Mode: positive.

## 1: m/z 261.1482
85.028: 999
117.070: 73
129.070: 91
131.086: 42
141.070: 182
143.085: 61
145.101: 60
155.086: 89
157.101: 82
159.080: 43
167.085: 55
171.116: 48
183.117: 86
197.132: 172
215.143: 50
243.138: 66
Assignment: Ion formula C16H21O3+; adduct and structure open. Retention 254 s.
Assigned peaks: 85.028 = C4H5O2+ | 117.070 = C9H9+ | 129.070 = C10H9+ | 131.086 = C10H11+ | 141.070 = C11H9+ | 143.085 = C11H11+ | 145.101 = C11H13+ | 155.086 = C12H11+ | 157.101 = C12H13+ | 159.080 = C11H11O+ | 167.085 = C13H11+ loss of C3H10O3 | 171.116 = C13H15+ loss of C3H6O3 | 183.117 = C14H15+ loss of C2H6O3 | 197.132 = C15H17+ loss of CH2O2 + H2O | 215.143 = C15H19O+ loss of CH2O2 | 243.138 = C16H19O2+ loss of H2O

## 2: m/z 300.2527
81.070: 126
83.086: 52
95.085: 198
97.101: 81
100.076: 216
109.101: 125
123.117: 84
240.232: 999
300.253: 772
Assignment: Ion formula C17H34NO3+; adduct and structure open. Retention 255 s.
Assigned peaks: 81.070 = C6H9+ | 83.086 = C6H11+ | 95.085 = C7H11+ | 97.101 = C7H13+ | 109.101 = C8H13+ | 123.117 = C9H15+ | 240.232 = C15H30NO+ loss of C2H4O2 | 300.253 = C17H34NO3+ (precursor)

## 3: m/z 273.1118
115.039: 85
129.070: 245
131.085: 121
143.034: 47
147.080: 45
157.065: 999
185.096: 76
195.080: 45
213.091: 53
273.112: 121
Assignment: Ion formula C16H17O4+; adduct and structure open. Retention 256 s.
Assigned peaks: 115.039 = C5H7O3+ | 129.070 = C10H9+ | 131.085 = C10H11+ | 143.034 = C6H7O4+ | 147.080 = C10H11O+ | 157.065 = C11H9O+ | 185.096 = C13H13O+ loss of C3H4O3 | 195.080 = C14H11O+ loss of C2H6O3 | 213.091 = C14H13O2+ loss of C2H4O2 | 273.112 = C16H17O4+ (precursor)

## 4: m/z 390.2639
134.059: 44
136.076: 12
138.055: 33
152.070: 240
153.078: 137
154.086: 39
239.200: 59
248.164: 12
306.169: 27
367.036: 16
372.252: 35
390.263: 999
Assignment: Ion formula C23H36NO4+; adduct and structure open. Retention 257 s.
Assigned peaks: 134.059 = C8H8NO+ | 136.076 = C8H10NO+ | 138.055 = C7H8NO2+ | 152.070 = C8H10NO2+ | 153.078 = C8H11NO2+• | 154.086 = C8H12NO2+ | 239.200 = C15H27O2+ | 248.164 = C15H22NO2+ | 306.169 = C17H24NO4+ loss of C6H12 | 372.252 = C23H34NO3+ loss of H2O | 390.263 = C23H36NO4+ (precursor)

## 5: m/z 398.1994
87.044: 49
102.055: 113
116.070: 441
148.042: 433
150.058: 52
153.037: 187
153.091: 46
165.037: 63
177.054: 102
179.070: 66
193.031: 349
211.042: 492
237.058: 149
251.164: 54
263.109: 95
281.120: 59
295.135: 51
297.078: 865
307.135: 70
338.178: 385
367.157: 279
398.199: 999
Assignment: C20H32NO5S+; most likely C20H31NO5S as [M+H]+. No structure assigned. Class: Carboxylic acids and derivatives. Retention 258 s.
Assigned peaks: 87.044 = C4H7O2+ | 102.055 = C4H8NO2+ | 116.070 = C5H10NO2+ | 148.042 = C5H10NO2S+ | 150.058 = C5H12NO2S+ | 153.037 = C8H9OS+ | 153.091 = C9H13O2+ | 165.037 = C9H9OS+ | 177.054 = C10H9O3+ | 179.070 = C10H11O3+ | 193.031 = C10H9O2S+ | 211.042 = C10H11O3S+ | 237.058 = C12H13O3S+ | 251.164 = C15H23O3+ | 263.109 = C15H19O2S+ | 281.120 = C15H21O3S+ | 295.135 = C16H23O3S+ | 297.078 = C14H17O5S+ | 307.135 = C17H23O3S+ loss of C3H9NO2 | 338.178 = C18H28NO3S+ loss of C2H4O2 | 367.157 = C19H27O5S+ loss of CH5N | 398.199 = C20H32NO5S+ (precursor)

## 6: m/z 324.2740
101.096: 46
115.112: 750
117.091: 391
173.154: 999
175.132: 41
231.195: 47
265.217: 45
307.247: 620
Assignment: C16H38NO5+; most likely C16H34O5 as [M+NH4]+. No structure assigned. Retention 263 s.
Chance of each structure for C16H34O5 [M+NH4]+: 0.45 CCCCOCC(C)OCC(C)OCC(C)OCC(C)O | 0.16 3-[3-[3-(3-butoxypropoxy)propoxy]propoxy]propan-1-ol, CCCCOCCCOCCCOCCCOCCCO | 0.04 2-[2-[2-(2-butoxypropoxy)propoxy]propoxy]propan-1-ol, CCCCOC(C)COC(C)COC(C)COC(C)CO | 0.35 other
Assigned peaks: 101.096 = C6H13O+ | 115.112 = C7H15O+ | 117.091 = C6H13O2+ | 173.154 = C10H21O2+ | 175.132 = C9H19O3+ | 231.195 = C13H27O3+ loss of C3H11NO2 | 307.247 = C16H35O5+ loss of NH3

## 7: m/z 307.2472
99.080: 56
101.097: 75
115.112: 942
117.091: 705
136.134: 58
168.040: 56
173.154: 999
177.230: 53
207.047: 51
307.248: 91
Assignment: C16H35O5+; most likely C16H34O5 as [M+H]+. No structure assigned. Class: Organooxygen compounds. Retention 264 s.
Assigned peaks: 99.080 = C6H11O+ | 101.097 = C6H13O+ | 115.112 = C7H15O+ | 117.091 = C6H13O2+ | 173.154 = C10H21O2+ | 307.248 = C16H35O5+ (precursor)

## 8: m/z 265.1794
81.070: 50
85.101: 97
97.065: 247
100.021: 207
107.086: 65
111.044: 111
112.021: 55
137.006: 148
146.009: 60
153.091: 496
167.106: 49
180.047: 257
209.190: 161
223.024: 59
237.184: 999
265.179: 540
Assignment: Ion formula C16H25O3+; adduct and structure open. Retention 264 s.
Assigned peaks: 81.070 = C6H9+ | 85.101 = C6H13+ | 97.065 = C6H9O+ | 107.086 = C8H11+ | 111.044 = C6H7O2+ | 153.091 = C9H13O2+ | 167.106 = C10H15O2+ loss of C6H10O | 209.190 = C14H25O+ loss of C2O2 | 237.184 = C15H25O2+ loss of CO | 265.179 = C16H25O3+ (precursor)

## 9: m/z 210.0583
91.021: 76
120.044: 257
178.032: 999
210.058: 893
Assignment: C10H12NO2S+; most likely C10H11NO2S as [M+H]+. No structure assigned. Retention 265 s.
Chance of each structure for C10H11NO2S [M+H]+: 0.15 COC1CSC(c2ccccc2O)=N1 (in silico) | 0.09 Aerugine, OCC1CSC(c2ccccc2O)=N1 | 0.76 other
Assigned peaks: 91.021 = C3H7OS+ | 120.044 = C7H6NO+ loss of C3H6OS | 178.032 = C9H8NOS+ loss of CH4O | 210.058 = C10H12NO2S+ (precursor)

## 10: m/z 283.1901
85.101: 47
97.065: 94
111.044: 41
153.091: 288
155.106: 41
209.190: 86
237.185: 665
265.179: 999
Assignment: C16H27O4+; most likely C16H26O4 as [M+H]+. No structure assigned. Retention 265 s.
Assigned peaks: 85.101 = C6H13+ | 97.065 = C6H9O+ | 111.044 = C6H7O2+ | 153.091 = C9H13O2+ | 155.106 = C9H15O2+ | 209.190 = C14H25O+ loss of C2H2O3 | 237.185 = C15H25O2+ loss of CH2O2 | 265.179 = C16H25O3+ loss of H2O

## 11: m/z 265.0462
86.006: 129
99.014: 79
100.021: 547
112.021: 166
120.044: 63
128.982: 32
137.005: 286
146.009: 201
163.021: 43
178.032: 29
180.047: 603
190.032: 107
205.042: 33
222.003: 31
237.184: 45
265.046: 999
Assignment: C12H13N2OS2+; most likely C12H12N2OS2 as [M+H]+. No structure assigned. Retention 266 s.
Chance of each structure for C12H12N2OS2 [M+H]+: 0.15 Oc1ccccc1C1=NC(C2N=CCS2)CS1 (in silico) | 0.85 other
Assigned peaks: 86.006 = C3H4NS+ | 100.021 = C4H6NS+ | 112.021 = C5H6NS+ | 120.044 = C7H6NO+ | 128.982 = C5H5S2+ | 137.005 = C7H5OS+ | 146.009 = C5H8NS2+ | 163.021 = C9H7OS+ | 178.032 = C9H8NOS+ loss of C3H5NS | 180.047 = C9H10NOS+ loss of C3H3NS | 190.032 = C10H8NOS+ loss of C2H5NS | 205.042 = C10H9N2OS+ loss of C2H4S | 222.003 = C10H8NOS2+ loss of C2H5N | 265.046 = C12H13N2OS2+ (precursor)

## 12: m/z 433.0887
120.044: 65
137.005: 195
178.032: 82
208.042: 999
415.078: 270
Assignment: C20H21N2O5S2+; most likely C20H20N2O5S2 as [M+H]+. No structure assigned. Class: Phenols. Retention 268 s.
Assigned peaks: 120.044 = C7H6NO+ | 137.005 = C7H5OS+ | 178.032 = C9H8NOS+ | 208.042 = C10H10NO2S+ | 415.078 = C20H19N2O4S2+ loss of H2O

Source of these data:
Organism: Pseudomonas
MS platform: Q Exactive
Run details: fraction: 18
Title: Fractions Pseudomonas
